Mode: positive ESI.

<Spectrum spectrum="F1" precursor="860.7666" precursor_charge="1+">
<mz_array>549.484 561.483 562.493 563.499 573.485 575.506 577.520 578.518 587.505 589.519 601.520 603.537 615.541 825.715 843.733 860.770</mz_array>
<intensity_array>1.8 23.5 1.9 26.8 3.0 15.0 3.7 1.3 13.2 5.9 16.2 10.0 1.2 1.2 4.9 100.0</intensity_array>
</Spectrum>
Lipid: TG 51:3 (C54H98O6, [M+NH4]+). RT 11.6 min.
Fragment ions: 860.770: C54H102NO6+ precursor; 615.541: C40H71O4+; 603.537: C39H71O4+; 601.520: C39H69O4+; 589.519: C38H69O4+; 587.505: C38H67O4+; 578.518: C36H68NO4+; 577.520: C37H69O4+; 575.506: C37H67O4+; 573.485: C37H65O4+; 549.484: C35H65O4+

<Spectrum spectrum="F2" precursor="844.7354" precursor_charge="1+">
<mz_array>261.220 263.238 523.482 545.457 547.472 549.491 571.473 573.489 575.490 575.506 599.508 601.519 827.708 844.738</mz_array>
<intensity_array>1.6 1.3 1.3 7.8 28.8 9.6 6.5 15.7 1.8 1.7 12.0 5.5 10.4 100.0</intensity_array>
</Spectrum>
Level 3: TG 50:4 | C53H94O6 | [M+NH4]+. Sum composition; the individual chains are not resolved. RT 11.2 min.
Fragment ions: 844.738: C53H98NO6+ precursor; 827.708: C53H95O6+ loss of NH3; 601.519: C39H69O4+; 599.508: C39H67O4+; 575.506: C37H67O4+; 573.489: C37H65O4+; 571.473: C37H63O4+; 549.491: C35H65O4+; 547.472: C35H63O4+; 545.457: C35H61O4+; 263.238: C18H31O+; 261.220: C18H29O+

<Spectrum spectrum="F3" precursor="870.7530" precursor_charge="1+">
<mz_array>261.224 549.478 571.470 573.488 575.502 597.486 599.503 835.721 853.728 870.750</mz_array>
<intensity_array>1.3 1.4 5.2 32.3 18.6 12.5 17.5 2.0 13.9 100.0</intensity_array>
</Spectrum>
Lipid: TG 52:5 (C55H96O6, [M+NH4]+). Only the total of carbons and double bonds is known. RT 11.4 min.
Fragment ions: 870.750: C55H100NO6+ precursor; 853.728: C55H97O6+ loss of NH3; 835.721: C55H95O5+ loss of H2O + NH3; 599.503: C39H67O4+; 597.486: C39H65O4+; 575.502: C37H67O4+; 573.488: C37H65O4+; 571.470: C37H63O4+; 261.224: C18H29O+

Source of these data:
Organism or sample type: Homo sapiens
Method: positive ion mode
Time: 7 days
Dose: 1 uM
Material: white adipose tissue
Data set: Metabolomics Workbench ST000675 - GNPS - Effects of rosiglitazone treatment on lipid composition
